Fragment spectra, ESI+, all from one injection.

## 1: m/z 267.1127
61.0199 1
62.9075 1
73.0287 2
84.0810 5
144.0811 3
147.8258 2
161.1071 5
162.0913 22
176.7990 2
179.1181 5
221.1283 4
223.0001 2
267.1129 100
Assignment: Fragments: 162.0913 C10H12NO+, 144.0811 C10H10N+, 73.0287 C3H5O2+. Level 4: C16H15N2O2+. RT = 2.5 min

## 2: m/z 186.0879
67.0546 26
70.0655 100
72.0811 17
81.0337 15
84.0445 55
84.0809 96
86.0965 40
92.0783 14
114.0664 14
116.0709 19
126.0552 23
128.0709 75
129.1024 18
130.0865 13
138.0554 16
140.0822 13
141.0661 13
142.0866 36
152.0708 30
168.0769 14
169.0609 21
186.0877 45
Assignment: Peaks explained: 128.0709 C6H10NO2+, 86.0965 C5H12N+, 84.0809 C5H10N+, 84.0445 C4H6NO+, 70.0655 C4H8N+, 67.0546 C5H7+. Ion formula C7H12N3O3+; adduct and structure open. Likely class: Carboxylic acids and derivatives. RT = 0.3 min

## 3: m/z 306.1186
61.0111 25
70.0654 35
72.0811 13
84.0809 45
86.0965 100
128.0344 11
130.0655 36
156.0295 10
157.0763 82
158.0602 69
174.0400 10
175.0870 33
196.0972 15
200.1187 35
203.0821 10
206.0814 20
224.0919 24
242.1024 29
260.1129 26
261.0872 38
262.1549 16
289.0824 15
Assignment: Fragments: 242.1024 C11H16NO5+, 158.0602 C10H8NO+, 130.0655 C9H8N+, 86.0965 C5H12N+, 84.0809 C5H10N+, 70.0654 C4H8N+. Ion C12H20NO8+, likely [M+H]+ of C12H19NO8; structure open. RT = 2.2 min.
Candidates for C12H19NO8 [M+H]+, with the chance of each: CCC(C)C(NC(=O)C(O)(CC(=O)O)CC(=O)O)C(=O)O (in silico) 7%; CCC(C)C(NC(=O)CC(O)(CC(=O)O)C(=O)O)C(=O)O (in silico) 6%; other 87%

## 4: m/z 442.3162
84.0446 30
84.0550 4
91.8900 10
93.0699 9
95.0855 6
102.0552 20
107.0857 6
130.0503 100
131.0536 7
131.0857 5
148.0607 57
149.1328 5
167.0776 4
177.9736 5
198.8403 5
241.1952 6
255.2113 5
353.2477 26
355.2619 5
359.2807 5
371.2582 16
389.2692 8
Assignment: Peaks explained: 148.0607 C5H10NO4+, 130.0503 C5H8NO3+, 84.0446 C4H6NO+. Ion C24H44NO6+, likely [M+H]+ of C24H43NO6; structure open. Likely class: Carboxylic acids and derivatives. RT = 3.9 min.
Candidates for C24H43NO6 [M+H]+, with the chance of each: CC(=O)CCCCCCCCCCCCCCCCC(=O)NC(CCC(=O)O)C(=O)O (in silico) 8%; CCCCCCCCCCCCCCCCCC(=O)C(=O)NC(CCC(=O)O)C(=O)O (in silico) 7%; CCCCCCCC(=O)CCCCCCCCCCC(=O)NC(CCC(=O)O)C(=O)O (in silico) 6%; other 79%

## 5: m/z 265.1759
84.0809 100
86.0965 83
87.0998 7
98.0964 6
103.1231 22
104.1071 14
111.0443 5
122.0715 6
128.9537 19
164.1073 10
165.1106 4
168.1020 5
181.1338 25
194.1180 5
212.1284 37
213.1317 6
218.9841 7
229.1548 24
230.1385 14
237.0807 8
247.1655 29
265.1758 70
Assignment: Fragment formulas: 86.0965 C5H12N+, 84.0809 C5H10N+. Ion C11H25N2O5+, likely [M+H]+ of C11H24N2O5; structure open. Likely class: Organooxygen compounds. RT = 0.2 min.
Candidates for C11H24N2O5 [M+H]+, with the chance of each: NCCCCCNCC(=O)C(O)C(O)C(O)CO (in silico) 13%; NCCCCCNC(C=O)C(O)C(O)C(O)CO (in silico) 3%; other 84%

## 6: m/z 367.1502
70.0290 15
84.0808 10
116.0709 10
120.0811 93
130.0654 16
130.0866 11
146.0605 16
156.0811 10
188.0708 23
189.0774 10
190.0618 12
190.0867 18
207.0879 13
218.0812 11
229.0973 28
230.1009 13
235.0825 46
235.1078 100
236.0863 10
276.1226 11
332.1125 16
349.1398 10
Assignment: Peaks explained: 235.1078 C12H15N2O3+, 120.0811 C8H10N+. Ion C17H23N2O7+, likely [M+H]+ of C17H22N2O7; structure open. RT = 0.9 min

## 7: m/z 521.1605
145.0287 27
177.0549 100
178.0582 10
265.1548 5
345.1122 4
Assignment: Fragment formulas: 265.1548 C14H21N2O3+, 177.0549 C10H9O3+, 145.0287 C9H5O2+. Ion C24H29N2O9S+, likely [M+H]+ of C24H28N2O9S; structure open. Likely class: Cinnamic acids and derivatives. RT = 3.1 min.
Candidates for C24H28N2O9S [M+H]+, with the chance of each: COc1cc(C=CC(=O)NCCCCNC(=O)C=Cc2ccc(OS(=O)(=O)O)c(OC)c2)ccc1O (in silico) 14%; other 86%

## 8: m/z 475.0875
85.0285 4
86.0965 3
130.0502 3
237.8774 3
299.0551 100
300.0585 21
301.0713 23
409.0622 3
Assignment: Main product ions: 301.0713 C16H13O6+, 299.0551 C16H11O6+, 85.0285 C4H5O2+. Ion formula C22H19O12+; adduct and structure open. RT = 3.1 min

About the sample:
Organism: Mus musculus
Mass spectrometer: Q Exactive
Material: feces
Data set: Mono-Colonized GF Reporter Mice
